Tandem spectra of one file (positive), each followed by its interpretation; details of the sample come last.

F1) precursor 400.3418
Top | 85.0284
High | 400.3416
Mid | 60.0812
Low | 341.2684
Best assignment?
Ion formula C23H46NO4+; adduct and structure open. Observed at 6.9 min.
Fragment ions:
60.0812 = C3H10N+
85.0284 = C4H5O2+
341.2684 = C20H37O4+
400.3416 = C23H46NO4+ precursor

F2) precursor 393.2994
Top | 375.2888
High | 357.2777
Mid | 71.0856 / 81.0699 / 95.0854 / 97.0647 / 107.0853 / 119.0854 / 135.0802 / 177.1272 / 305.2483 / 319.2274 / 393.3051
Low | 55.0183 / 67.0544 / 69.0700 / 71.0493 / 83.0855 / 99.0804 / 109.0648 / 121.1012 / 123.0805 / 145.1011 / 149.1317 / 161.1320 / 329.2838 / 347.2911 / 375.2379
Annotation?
Ion formula C24H41O4+; adduct and structure open. Observed at 6.8 min.
Fragment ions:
55.0183 = C3H3O+
67.0544 = C5H7+
69.0700 = C5H9+
71.0493 = C4H7O+
71.0856 = C5H11+
81.0699 = C6H9+
83.0855 = C6H11+
95.0854 = C7H11+
97.0647 = C6H9O+
99.0804 = C6H11O+
107.0853 = C8H11+
109.0648 = C7H9O+
119.0854 = C9H11+
121.1012 = C9H13+
123.0805 = C8H11O+
135.0802 = C9H11O+
145.1011 = C11H13+
149.1317 = C11H17+
161.1320 = C12H17+
177.1272 = C12H17O+
319.2274 = C20H31O3+
329.2838 = C23H37O+
357.2777 = C24H37O2+
375.2888 = C24H39O3+

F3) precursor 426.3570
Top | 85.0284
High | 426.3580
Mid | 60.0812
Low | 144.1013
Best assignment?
Ion formula C25H48NO4+; adduct and structure open. Observed at 7.0 min.
Fragment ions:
60.0812 = C3H10N+
85.0284 = C4H5O2+
426.3580 = C25H48NO4+ precursor

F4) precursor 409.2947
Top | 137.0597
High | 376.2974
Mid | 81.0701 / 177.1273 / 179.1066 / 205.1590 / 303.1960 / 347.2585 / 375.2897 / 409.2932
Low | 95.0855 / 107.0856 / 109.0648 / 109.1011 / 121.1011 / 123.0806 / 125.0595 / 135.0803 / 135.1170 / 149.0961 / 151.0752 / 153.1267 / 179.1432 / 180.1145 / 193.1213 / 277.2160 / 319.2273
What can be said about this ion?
Likely formula C24H40O5 ([M+H]+, ion C24H41O5+). Observed at 6.6 min.
Fragment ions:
81.0701 = C6H9+
95.0855 = C7H11+
107.0856 = C8H11+
109.0648 = C7H9O+
123.0806 = C8H11O+
125.0595 = C7H9O2+
135.0803 = C9H11O+
137.0597 = C8H9O2+
151.0752 = C9H11O2+
153.1267 = C10H17O+
177.1273 = C12H17O+
179.1066 = C11H15O2+
193.1213 = C12H17O2+
205.1590 = C14H21O+
277.2160 = C18H29O2+
319.2273 = C20H31O3+
347.2585 = C22H35O3+
409.2932 = C24H41O5+ precursor

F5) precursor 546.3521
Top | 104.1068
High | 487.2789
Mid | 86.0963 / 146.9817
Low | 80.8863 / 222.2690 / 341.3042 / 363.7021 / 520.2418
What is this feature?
C26H54NO7P, seen as [M+Na]+: LPC 18:0. Observed at 7.0 min.
Fragment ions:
86.0963 = C5H12N+
104.1068 = C5H14NO+
146.9817 = C2H5NaO4P+
341.3042 = C21H41O3+
487.2789 = C23H45NaO7P+

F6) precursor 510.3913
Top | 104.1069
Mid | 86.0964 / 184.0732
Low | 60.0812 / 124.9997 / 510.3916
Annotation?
Lipid LPC O-18:0 (C26H56NO6P, [M+H]+), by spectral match. Branching and the place of the chain on the backbone are not determined. Observed at 7.2 min.
Fragment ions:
60.0812 = C3H10N+
86.0964 = C5H12N+
104.1069 = C5H14NO+
124.9997 = C2H6O4P+
184.0732 = C5H15NO4P+
510.3916 = C26H57NO6P+ precursor

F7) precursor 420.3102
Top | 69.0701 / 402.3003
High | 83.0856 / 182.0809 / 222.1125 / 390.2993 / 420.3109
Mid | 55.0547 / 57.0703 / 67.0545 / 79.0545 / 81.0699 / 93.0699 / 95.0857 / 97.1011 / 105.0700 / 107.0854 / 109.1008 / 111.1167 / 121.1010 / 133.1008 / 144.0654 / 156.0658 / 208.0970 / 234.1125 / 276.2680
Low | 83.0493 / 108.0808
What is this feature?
Ion formula C25H42NO4+; adduct and structure open. Observed at 6.8 min.
Fragment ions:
55.0547 = C4H7+
57.0703 = C4H9+
67.0545 = C5H7+
69.0701 = C5H9+
79.0545 = C6H7+
81.0699 = C6H9+
83.0493 = C5H7O+
83.0856 = C6H11+
93.0699 = C7H9+
95.0857 = C7H11+
97.1011 = C7H13+
105.0700 = C8H9+
107.0854 = C8H11+
108.0808 = C7H10N+
109.1008 = C8H13+
111.1167 = C8H15+
121.1010 = C9H13+
133.1008 = C10H13+
144.0654 = C6H10NO3+
156.0658 = C7H10NO3+
182.0809 = C9H12NO3+
208.0970 = C11H14NO3+
222.1125 = C12H16NO3+
234.1125 = C13H16NO3+
276.2680 = C19H34N+
390.2993 = C24H40NO3+
402.3003 = C25H40NO3+
420.3109 = C25H42NO4+ precursor

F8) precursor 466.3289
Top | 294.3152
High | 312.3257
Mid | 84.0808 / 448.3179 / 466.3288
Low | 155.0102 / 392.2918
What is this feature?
Likely formula C23H48NO6P ([M+H]+, ion C23H49NO6P+). Observed at 7.0 min.
Fragment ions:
84.0808 = C5H10N+
155.0102 = C3H8O5P+
294.3152 = C20H40N+
312.3257 = C20H42NO+
392.2918 = C20H43NO4P+
448.3179 = C23H47NO5P+
466.3288 = C23H49NO6P+ precursor

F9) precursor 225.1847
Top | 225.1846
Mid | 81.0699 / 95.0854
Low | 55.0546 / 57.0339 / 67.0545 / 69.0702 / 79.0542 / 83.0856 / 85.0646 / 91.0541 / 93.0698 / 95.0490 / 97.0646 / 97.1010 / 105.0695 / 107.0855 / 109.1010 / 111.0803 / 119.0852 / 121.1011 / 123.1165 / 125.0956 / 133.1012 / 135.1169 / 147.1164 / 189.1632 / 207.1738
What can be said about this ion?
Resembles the [M+H-H2O]+ spectrum of FA 18:2;O (m/z 279.2319); the precursor differs by -C4H6. (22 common, 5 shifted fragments) Ion formula C14H25O2+. The formula is firmer than the structure. Observed at 7.1 min.
Fragment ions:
55.0546 = C4H7+
57.0339 = C3H5O+
67.0545 = C5H7+
69.0702 = C5H9+
79.0542 = C6H7+
81.0699 = C6H9+
83.0856 = C6H11+
85.0646 = C5H9O+
91.0541 = C7H7+
93.0698 = C7H9+
95.0490 = C6H7O+
95.0854 = C7H11+
97.0646 = C6H9O+
97.1010 = C7H13+
105.0695 = C8H9+
107.0855 = C8H11+
109.1010 = C8H13+
111.0803 = C7H11O+
119.0852 = C9H11+
121.1011 = C9H13+
123.1165 = C9H15+
135.1169 = C10H15+
147.1164 = C11H15+
207.1738 = C14H23O+
225.1846 = C14H25O2+ precursor

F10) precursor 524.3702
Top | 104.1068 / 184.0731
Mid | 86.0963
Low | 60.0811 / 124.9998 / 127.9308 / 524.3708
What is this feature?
Fragments are those of a lysophosphatidylcholine. Mass fits LPC 18:0, C26H54NO7P, as [M+H]+. Branching and the place of the chain on the backbone are not determined. Observed at 7.0 min.
Fragment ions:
60.0811 = C3H10N+
86.0963 = C5H12N+
104.1068 = C5H14NO+
124.9998 = C2H6O4P+
184.0731 = C5H15NO4P+
524.3708 = C26H55NO7P+ precursor

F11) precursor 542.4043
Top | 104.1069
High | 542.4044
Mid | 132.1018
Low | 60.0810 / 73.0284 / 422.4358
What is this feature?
Tentative composition C30H56NO7+. This ion alone may not settle the call. Observed at 7.1 min.
Fragment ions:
104.1069 = C5H14NO+
132.1018 = C6H14NO2+
542.4044 = C30H56NO7+ precursor

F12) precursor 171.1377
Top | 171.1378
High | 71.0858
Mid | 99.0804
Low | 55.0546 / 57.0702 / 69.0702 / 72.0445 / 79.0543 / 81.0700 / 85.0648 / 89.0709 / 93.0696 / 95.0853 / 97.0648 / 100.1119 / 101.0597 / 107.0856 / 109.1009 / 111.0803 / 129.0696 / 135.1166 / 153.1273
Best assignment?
Likely formula C10H18O2 ([M+H]+, ion C10H19O2+). Observed at 7.1 min.
Ranked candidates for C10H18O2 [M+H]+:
3-methylnonane-2,4-dione, CCCCCC(=O)C(C)C(C)=O: 0.12
other: 0.88
Fragment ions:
55.0546 = C4H7+
69.0702 = C5H9+
71.0858 = C5H11+
81.0700 = C6H9+
85.0648 = C5H9O+
93.0696 = C7H9+
95.0853 = C7H11+
97.0648 = C6H9O+
99.0804 = C6H11O+
101.0597 = C5H9O2+
107.0856 = C8H11+
109.1009 = C8H13+
111.0803 = C7H11O+
135.1166 = C10H15+
153.1273 = C10H17O+
171.1378 = C10H19O2+ precursor

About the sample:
Source given for the study: environmental samples
Acquired on: Q Exactive
Preparation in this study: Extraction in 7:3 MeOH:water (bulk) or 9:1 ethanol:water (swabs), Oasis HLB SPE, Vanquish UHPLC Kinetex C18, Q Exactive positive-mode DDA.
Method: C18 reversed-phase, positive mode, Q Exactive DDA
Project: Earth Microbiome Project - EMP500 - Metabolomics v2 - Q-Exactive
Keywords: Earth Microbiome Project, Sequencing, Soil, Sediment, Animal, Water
